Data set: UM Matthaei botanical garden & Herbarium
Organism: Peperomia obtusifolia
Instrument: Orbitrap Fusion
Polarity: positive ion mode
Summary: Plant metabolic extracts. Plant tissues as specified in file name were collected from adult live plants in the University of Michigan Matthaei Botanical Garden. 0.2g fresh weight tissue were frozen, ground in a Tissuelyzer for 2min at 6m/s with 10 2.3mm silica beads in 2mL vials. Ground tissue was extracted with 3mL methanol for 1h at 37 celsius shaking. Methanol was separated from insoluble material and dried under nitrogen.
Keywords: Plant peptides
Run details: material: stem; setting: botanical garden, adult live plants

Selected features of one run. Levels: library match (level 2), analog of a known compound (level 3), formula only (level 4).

{"spectrum": 1, "precursor_mz": 609.1812, "z": "1+", "rt_seconds": 256, "peak_list": [[463.123, 9999, "C22H23O11+"], [301.070, 6435, "C16H13O6+"], [313.070, 2568, "C17H13O6+"], [343.082, 1933, "C18H15O7+"], [609.181, 1588, "C28H33O15+ precursor"], [85.029, 1576, "C4H5O2+"], [445.112, 841, "C22H21O10+"], [427.100, 744], [71.050, 743, "C4H7O+"], [129.055, 433, "C6H9O3+"], [367.081, 402, "C20H15O7+"]]}
-> Ion C28H33O15+, likely [M+H]+ of C28H32O15; structure open.

{"spectrum": 2, "precursor_mz": 423.1282, "z": "1+", "rt_seconds": 256, "peak_list": [[208.073, 9999, "C11H12O4+•"], [181.049, 8276, "C9H9O4+"], [226.083, 6576, "C11H14O5+•"], [197.044, 4062, "C9H9O5+"], [225.075, 3647, "C11H13O5+"], [165.054, 1820, "C9H9O3+"], [207.065, 1691, "C11H11O4+"], [193.049, 1625, "C10H9O4+"], [155.070, 1116, "C8H11O3+"], [153.054, 1111, "C8H9O3+"], [180.077, 896], [137.060, 859, "C8H9O2+"], [197.081, 859, "C10H13O4+"], [183.065, 464, "C9H11O4+"]]}
-> Ion formula C20H23O10+; adduct and structure open.

{"spectrum": 3, "precursor_mz": 609.1810, "z": "1+", "rt_seconds": 257, "peak_list": [[463.123, 9999, "C22H23O11+"], [301.070, 6166, "C16H13O6+"], [313.070, 2842, "C17H13O6+"], [343.080, 2035, "C18H15O7+"], [609.180, 1941, "C28H33O15+ precursor"], [85.029, 1543, "C4H5O2+"], [427.102, 823, "C22H19O9+"], [445.112, 788, "C22H21O10+"], [71.050, 607, "C4H7O+"], [367.081, 503, "C20H15O7+"]]}
-> Ion C28H33O15+, likely [M+H]+ of C28H32O15; structure open.

{"spectrum": 4, "precursor_mz": 452.1550, "z": "1+", "rt_seconds": 258, "peak_list": [[290.102, 9999, "C15H16NO5+"], [154.086, 4550, "C8H12NO2+"], [137.023, 3017, "C7H5O3+"], [137.060, 1531, "C8H9O2+"], [85.029, 1208, "C4H5O2+"], [155.034, 402, "C7H7O4+"]]}
-> Ion formula C21H26NO10+; adduct and structure open. Class: Organooxygen compounds.

{"spectrum": 5, "precursor_mz": 579.1699, "z": "1+", "rt_seconds": 258, "peak_list": [[433.112, 9999, "C21H21O10+"], [167.070, 9174, "C9H11O3+"], [387.143, 5195, "C21H23O7+"], [415.102, 4001, "C21H19O9+"], [417.154, 3156, "C22H25O8+"], [313.070, 3047, "C17H13O6+"], [181.049, 2890, "C9H9O4+"], [397.091, 2268, "C21H17O8+"], [233.080, 1941, "C13H13O4+"], [235.096, 1494], [173.060, 1060, "C11H9O2+"], [367.079, 835], [337.069, 741], [283.062, 513, "C16H11O5+"], [399.147, 495], [379.083, 483], [205.086, 417], [271.062, 407]]}
-> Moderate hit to Vitexin-2''-O-rhamnoside, CC1OC(OC2C(c3c(O)cc(O)c4c(=O)cc(-c5ccc(O)cc5)oc34)OC(CO)C(O)C2O)C(O)C(O)C1O; C27H30O14 as [M+H]+. The formula is firmer than the structure. Compound class: Flavonoids.

{"spectrum": 6, "precursor_mz": 579.2081, "z": "1+", "rt_seconds": 258, "peak_list": [[433.113, 9999, "C21H21O10+"], [167.070, 9682, "C9H11O3+"], [579.208, 8627, "C28H35O13+ precursor"], [387.143, 5795, "C21H23O7+"], [417.154, 3742, "C22H25O8+"], [415.102, 3545, "C21H19O9+"], [181.049, 3313, "C9H9O4+"], [313.070, 2666, "C17H13O6+"], [233.081, 2379, "C13H13O4+"], [397.091, 2057], [235.095, 1454], [173.060, 1110, "C11H9O2+"], [367.078, 698], [337.072, 685], [399.147, 603], [379.083, 566], [205.087, 521, "C12H13O3+"], [283.062, 493, "C16H11O5+"]]}
-> Ion formula C28H35O13+; adduct and structure open.

{"spectrum": 7, "precursor_mz": 609.1810, "z": "1+", "rt_seconds": 259, "peak_list": [[463.123, 9999, "C22H23O11+"], [301.070, 6464, "C16H13O6+"], [313.070, 2739, "C17H13O6+"], [609.180, 2269, "C28H33O15+ precursor"], [343.081, 2126], [85.029, 1617, "C4H5O2+"], [427.102, 816], [71.050, 755, "C4H7O+"], [445.112, 677], [129.055, 432, "C6H9O3+"]]}
-> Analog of Icariin (COc1ccc(-c2oc3c(CC=C(C)C)c(OC4OC(CO)C(O)C(O)C4O)cc(O)c3c(=O)c2OC2OC(C)C(O)C(O)C2O)cc1); mass difference -68.0626, -C5H8. 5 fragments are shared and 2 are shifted. Ion C28H33O15+, neutral C28H32O15. Treat the relationship as a lead only.

{"spectrum": 8, "precursor_mz": 452.1550, "z": "1+", "rt_seconds": 259, "peak_list": [[290.102, 9999, "C15H16NO5+"], [154.086, 4685, "C8H12NO2+"], [137.023, 2946, "C7H5O3+"], [137.060, 1651, "C8H9O2+"], [85.029, 1162, "C4H5O2+"]]}
-> Ion formula C21H26NO10+; adduct and structure open.

{"spectrum": 9, "precursor_mz": 623.1974, "z": "1+", "rt_seconds": 259, "peak_list": [[477.139, 9999, "C23H25O11+"], [315.086, 6552, "C17H15O6+"], [443.203, 3938], [327.086, 2822, "C18H15O6+"], [357.096, 2279, "C19H17O7+"], [85.029, 1302, "C4H5O2+"], [605.260, 1059], [425.195, 712, "C25H29O6+"], [441.119, 685, "C23H21O9+"], [459.129, 678, "C23H23O10+"], [71.050, 592, "C4H7O+"], [381.095, 444]]}
-> Ion C29H35O15+, likely [M+H]+ of C29H34O15; structure open. Class: Flavonoids.

{"spectrum": 10, "precursor_mz": 579.2079, "z": "1+", "rt_seconds": 259, "peak_list": [[167.070, 9999, "C9H11O3+"], [579.207, 7851, "C28H35O13+ precursor"], [387.143, 5400, "C21H23O7+"], [417.154, 3728, "C22H25O8+"], [181.049, 3076, "C9H9O4+"], [233.081, 2873, "C13H13O4+"], [235.096, 1600, "C13H15O4+"], [433.113, 1576, "C21H21O10+"], [173.059, 1251, "C11H9O2+"], [205.086, 748, "C12H13O3+"], [415.104, 616, "C21H19O9+"], [313.072, 586, "C17H13O6+"]]}
-> Ion formula C28H35O13+; adduct and structure open.
Possible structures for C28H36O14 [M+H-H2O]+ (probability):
- COc1cc(C2OCC3(OC4OC(CO)C(O)C(O)C4O)C(c4cc(OC)c(O)c(OC)c4)OCC23)cc(OC)c1O, p=0.15
- not listed, p=0.85

{"spectrum": 11, "precursor_mz": 452.1551, "z": "1+", "rt_seconds": 260, "peak_list": [[290.102, 9999, "C15H16NO5+"], [154.086, 4528, "C8H12NO2+"], [137.023, 2568, "C7H5O3+"], [137.059, 1825, "C8H9O2+"], [85.029, 1235, "C4H5O2+"], [169.122, 850, "C10H17O2+"], [127.039, 484, "C6H7O3+"]]}
-> Ion formula C21H26NO10+; adduct and structure open.

{"spectrum": 12, "precursor_mz": 623.1968, "z": "1+", "rt_seconds": 260, "peak_list": [[477.139, 9999, "C23H25O11+"], [315.086, 6044, "C17H15O6+"], [327.086, 2978, "C18H15O6+"], [357.097, 2046, "C19H17O7+"], [85.029, 1606, "C4H5O2+"], [623.188, 1015], [441.118, 718, "C23H21O9+"], [71.050, 619, "C4H7O+"], [459.129, 516, "C23H23O10+"], [381.100, 411]]}
-> Ion C29H35O15+, likely [M+H]+ of C29H34O15; structure open. Class: Flavonoids.

{"spectrum": 13, "precursor_mz": 579.2076, "z": "1+", "rt_seconds": 261, "peak_list": [[167.070, 9999, "C9H11O3+"], [579.207, 7636, "C28H35O13+ precursor"], [387.143, 5844, "C21H23O7+"], [417.154, 3662, "C22H25O8+"], [181.049, 2754, "C9H9O4+"], [233.081, 2004, "C13H13O4+"], [235.096, 1205, "C13H15O4+"], [173.060, 1116, "C11H9O2+"], [205.085, 482, "C12H13O3+"]]}
-> Ion formula C28H35O13+; adduct and structure open. Class: Lignan glycosides.
Possible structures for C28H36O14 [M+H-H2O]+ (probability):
- COc1cc(C2OCC3(OC4OC(CO)C(O)C(O)C4O)C(c4cc(OC)c(O)c(OC)c4)OCC23)cc(OC)c1O, p=0.15
- not listed, p=0.85

{"spectrum": 14, "precursor_mz": 609.1814, "z": "1+", "rt_seconds": 261, "peak_list": [[463.123, 9999, "C22H23O11+"], [301.070, 5717, "C16H13O6+"], [313.070, 2398, "C17H13O6+"], [343.081, 2129, "C18H15O7+"], [609.181, 2101, "C28H33O15+ precursor"], [85.029, 1382, "C4H5O2+"], [427.102, 1200, "C22H19O9+"], [445.113, 1105, "C22H21O10+"], [71.050, 668, "C4H7O+"], [367.080, 525, "C20H15O7+"], [129.055, 431, "C6H9O3+"], [409.092, 429]]}
-> Ion C28H33O15+, likely [M+H]+ of C28H32O15; structure open.

{"spectrum": 15, "precursor_mz": 623.1968, "z": "1+", "rt_seconds": 261, "peak_list": [[477.139, 9999, "C23H25O11+"], [315.086, 7070, "C17H15O6+"], [327.086, 3200, "C18H15O6+"], [357.097, 2317, "C19H17O7+"], [623.192, 1565, "C29H35O15+ precursor"], [85.029, 1420, "C4H5O2+"], [459.129, 710, "C23H23O10+"], [441.119, 652, "C23H21O9+"], [71.050, 607, "C4H7O+"], [381.096, 442, "C21H17O7+"]]}
-> Ion C29H35O15+, likely [M+H]+ of C29H34O15; structure open. Class: Flavonoids.

{"spectrum": 16, "precursor_mz": 482.2597, "z": "1+", "rt_seconds": 261, "peak_list": [[153.127, 9999, "C10H17O+"], [133.049, 3850, "C5H9O4+"], [115.039, 3610, "C5H7O3+"], [135.117, 2179, "C10H15+"], [97.029, 1385, "C5H5O2+"], [87.044, 950, "C4H7O2+"], [171.138, 814, "C10H19O2+"], [85.029, 775, "C4H5O2+"], [107.086, 550, "C8H11+"], [145.050, 513, "C6H9O4+"], [69.034, 512, "C4H5O+"], [315.179, 490, "C16H27O6+"], [125.132, 456, "C9H17+"], [165.127, 448, "C11H17O+"], [93.070, 402, "C7H9+"]]}
-> Ion C21H40NO11+, likely [M+NH4]+ of C21H36O11; structure open.
Possible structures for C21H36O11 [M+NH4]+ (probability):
- C=CC1(C)CCC(C(C)(C)OC2OC(COC3OCC(O)(CO)C3O)C(O)C(O)C2O)O1, p=0.13
- CC1(C)C2CCC(O)(COC3OC(COC4OCC(O)(CO)C4O)C(O)C(O)C3O)C1C2, p=0.04
- CC1(C)OC2(C)CCC1CC2OC1OC(COC2OCC(O)(CO)C2O)C(O)C(O)C1O, p=0.04
- Linalool oxide D 3-[apiosyl-(1->6)-glucoside], C=CC1(C)CCC(OC2OC(COC3OCC(O)(CO)C3O)C(O)C(O)C2O)C(C)(C)O1, p=0.04
- not listed, p=0.75

{"spectrum": 17, "precursor_mz": 579.2072, "z": "1+", "rt_seconds": 262, "peak_list": [[167.070, 9999, "C9H11O3+"], [579.206, 9110, "C28H35O13+ precursor"], [387.143, 5673, "C21H23O7+"], [417.153, 3850, "C22H25O8+"], [181.049, 3444, "C9H9O4+"], [233.081, 2372, "C13H13O4+"], [235.096, 1478, "C13H15O4+"], [173.060, 1348, "C11H9O2+"], [399.144, 626, "C22H23O7+"], [205.085, 523, "C12H13O3+"]]}
-> Ion formula C28H35O13+; adduct and structure open.
Possible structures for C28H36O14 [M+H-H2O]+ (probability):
- COc1cc(C2OCC3(OC4OC(CO)C(O)C(O)C4O)C(c4cc(OC)c(O)c(OC)c4)OCC23)cc(OC)c1O, p=0.15
- not listed, p=0.85

{"spectrum": 18, "precursor_mz": 609.1814, "z": "1+", "rt_seconds": 262, "peak_list": [[463.123, 9999, "C22H23O11+"], [301.070, 3017, "C16H13O6+"], [343.081, 2946, "C18H15O7+"], [445.112, 2649, "C22H21O10+"], [427.103, 1680, "C22H19O9+"], [609.181, 1656, "C28H33O15+ precursor"], [313.070, 1633, "C17H13O6+"], [85.029, 813, "C4H5O2+"], [397.091, 639, "C21H17O8+"], [367.082, 625, "C20H15O7+"]]}
-> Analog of isovitexin 2''-O-rhamnoside (CC1OC(OC2C(c3c(O)cc4oc(-c5ccc(O)cc5)cc(=O)c4c3O)OC(CO)C(O)C2O)C(O)C(O)C1O); mass difference +30.0106, +CH2O. (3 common, 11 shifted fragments) Formula C28H32O15, [M+H]+. The formula is firmer than the structure.

{"spectrum": 19, "precursor_mz": 623.1968, "z": "1+", "rt_seconds": 263, "peak_list": [[477.139, 9999, "C23H25O11+"], [315.086, 6620, "C17H15O6+"], [327.086, 2915, "C18H15O6+"], [357.097, 1878, "C19H17O7+"], [623.196, 1573, "C29H35O15+ precursor"], [85.029, 1075, "C4H5O2+"], [441.118, 727, "C23H21O9+"], [459.131, 679, "C23H23O10+"], [71.050, 554, "C4H7O+"]]}
-> Ion C29H35O15+, likely [M+H]+ of C29H34O15; structure open. Class: Flavonoids.

{"spectrum": 20, "precursor_mz": 482.2596, "z": "1+", "rt_seconds": 263, "peak_list": [[153.127, 9999, "C10H17O+"], [133.049, 3650, "C5H9O4+"], [115.039, 3183, "C5H7O3+"], [135.117, 2374, "C10H15+"], [171.138, 2012, "C10H19O2+"], [97.029, 1064, "C5H5O2+"], [85.029, 937, "C4H5O2+"], [87.045, 891, "C4H7O2+"], [384.153, 668], [69.034, 618, "C4H5O+"], [107.086, 558, "C8H11+"], [93.070, 488, "C7H9+"], [315.179, 437], [125.132, 403, "C9H17+"]]}
-> Ion C21H40NO11+, likely [M+NH4]+ of C21H36O11; structure open.
Possible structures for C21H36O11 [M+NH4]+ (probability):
- C=CC1(C)CCC(C(C)(C)OC2OC(COC3OCC(O)(CO)C3O)C(O)C(O)C2O)O1, p=0.13
- CC1(C)C2CCC(O)(COC3OC(COC4OCC(O)(CO)C4O)C(O)C(O)C3O)C1C2, p=0.04
- CC1(C)OC2(C)CCC1CC2OC1OC(COC2OCC(O)(CO)C2O)C(O)C(O)C1O, p=0.04
- Linalool oxide D 3-[apiosyl-(1->6)-glucoside], C=CC1(C)CCC(OC2OC(COC3OCC(O)(CO)C3O)C(O)C(O)C2O)C(C)(C)O1, p=0.04
- not listed, p=0.75

{"spectrum": 21, "precursor_mz": 614.2439, "z": "1+", "rt_seconds": 263, "peak_list": [[167.070, 9999, "C9H11O3+"], [417.152, 9701], [233.081, 4284, "C13H13O4+"], [235.096, 3130, "C13H15O4+"], [181.050, 2949, "C9H9O4+"], [251.091, 1571, "C13H15O5+"], [263.092, 1540, "C14H15O5+"], [387.147, 1446], [261.076, 998, "C14H13O5+"], [407.979, 828]]}
-> Ion C28H40NO14+, likely [M+NH4]+ of C28H36O14; structure open. Class: Lignan glycosides.
Possible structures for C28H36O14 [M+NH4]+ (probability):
- COc1cc(C2OCC(C(=O)c3c(OC)cc(OC4OC(CO)C(O)C(O)C4O)cc3OC)C2CO)cc(OC)c1O, p=0.06
- COc1cc(C2OC(C(=O)c3cc(OC)c(OC4OC(CO)C(O)C(O)C4O)c(OC)c3)CC2CO)cc(OC)c1O, p=0.06
- COc1cc(C2OCC3(OC4OC(CO)C(O)C(O)C4O)C(c4cc(OC)c(O)c(OC)c4)OCC23)cc(OC)c1O, p=0.05
- not listed, p=0.83

{"spectrum": 22, "precursor_mz": 579.2074, "z": "1+", "rt_seconds": 263, "peak_list": [[167.070, 9999, "C9H11O3+"], [579.206, 7904, "C28H35O13+ precursor"], [387.143, 5932, "C21H23O7+"], [417.154, 4189, "C22H25O8+"], [181.049, 2844, "C9H9O4+"], [233.081, 2805, "C13H13O4+"], [235.096, 1664, "C13H15O4+"], [173.059, 1228, "C11H9O2+"], [205.086, 647, "C12H13O3+"], [399.142, 428, "C22H23O7+"]]}
-> Ion formula C28H35O13+; adduct and structure open.

{"spectrum": 23, "precursor_mz": 452.1553, "z": "1+", "rt_seconds": 263, "peak_list": [[290.102, 9999, "C15H16NO5+"], [154.086, 5624, "C8H12NO2+"], [137.023, 3506, "C7H5O3+"], [169.122, 2717, "C10H17O2+"], [137.060, 2112, "C8H9O2+"], [81.070, 1160, "C6H9+"], [85.029, 952, "C4H5O2+"], [151.111, 465, "C10H15O+"], [127.039, 464, "C6H7O3+"]]}
-> Ion formula C21H26NO10+; adduct and structure open. Class: Organooxygen compounds.

{"spectrum": 24, "precursor_mz": 609.1813, "z": "1+", "rt_seconds": 264, "peak_list": [[463.123, 9999, "C22H23O11+"], [445.113, 3174, "C22H21O10+"], [343.081, 3047, "C18H15O7+"], [301.070, 2256, "C16H13O6+"], [427.102, 1728, "C22H19O9+"], [609.179, 1454, "C28H33O15+ precursor"], [313.070, 1343, "C17H13O6+"], [85.029, 699, "C4H5O2+"], [397.091, 673, "C21H17O8+"], [367.081, 652, "C20H15O7+"], [409.092, 572]]}
-> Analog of isovitexin 2''-O-rhamnoside (CC1OC(OC2C(c3c(O)cc4oc(-c5ccc(O)cc5)cc(=O)c4c3O)OC(CO)C(O)C2O)C(O)C(O)C1O); mass difference +30.0106, +CH2O. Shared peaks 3, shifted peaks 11. So [M+H]+ of C28H32O15. The scaffold is a hypothesis.

{"spectrum": 25, "precursor_mz": 623.1970, "z": "1+", "rt_seconds": 264, "peak_list": [[477.139, 9999, "C23H25O11+"], [315.086, 7133, "C17H15O6+"], [327.086, 3361, "C18H15O6+"], [357.096, 2822, "C19H17O7+"], [623.197, 1692, "C29H35O15+ precursor"], [85.029, 1128, "C4H5O2+"], [441.119, 981, "C23H21O9+"], [71.050, 674, "C4H7O+"], [459.129, 647, "C23H23O10+"], [505.137, 480, "C24H25O12+"], [381.097, 407, "C21H17O7+"]]}
-> Ion C29H35O15+, likely [M+H]+ of C29H34O15; structure open. Class: Flavonoids.

{"spectrum": 26, "precursor_mz": 579.2075, "z": "1+", "rt_seconds": 264, "peak_list": [[167.070, 9999, "C9H11O3+"], [579.207, 8227, "C28H35O13+ precursor"], [387.143, 6064, "C21H23O7+"], [417.154, 3579, "C22H25O8+"], [181.049, 2759, "C9H9O4+"], [233.081, 2319, "C13H13O4+"], [235.096, 1649, "C13H15O4+"], [173.059, 1334, "C11H9O2+"], [205.085, 566, "C12H13O3+"]]}
-> Ion formula C28H35O13+; adduct and structure open.

{"spectrum": 27, "precursor_mz": 452.1552, "z": "1+", "rt_seconds": 265, "peak_list": [[290.102, 9999, "C15H16NO5+"], [154.086, 5414, "C8H12NO2+"], [137.023, 3486, "C7H5O3+"], [137.060, 2085, "C8H9O2+"], [85.029, 867, "C4H5O2+"], [169.122, 821, "C10H17O2+"], [127.039, 421, "C6H7O3+"]]}
-> Ion formula C21H26NO10+; adduct and structure open. Class: Organooxygen compounds.

{"spectrum": 28, "precursor_mz": 538.1557, "z": "1+", "rt_seconds": 265, "peak_list": [[290.102, 9999, "C15H16NO5+"], [154.086, 4887, "C8H12NO2+"], [137.023, 1977, "C7H5O3+"], [137.060, 1643, "C8H9O2+"], [127.039, 435, "C6H7O3+"]]}
-> Ion formula C24H28NO13+; adduct and structure open. Class: Organooxygen compounds.

{"spectrum": 29, "precursor_mz": 579.2077, "z": "1+", "rt_seconds": 266, "peak_list": [[167.070, 9999, "C9H11O3+"], [579.207, 9374, "C28H35O13+ precursor"], [387.143, 6703, "C21H23O7+"], [417.154, 4157, "C22H25O8+"], [181.049, 3122, "C9H9O4+"], [233.081, 2771, "C13H13O4+"], [235.096, 1507, "C13H15O4+"], [173.060, 1383, "C11H9O2+"], [205.086, 402, "C12H13O3+"]]}
-> Ion formula C28H35O13+; adduct and structure open. Class: Lignan glycosides.
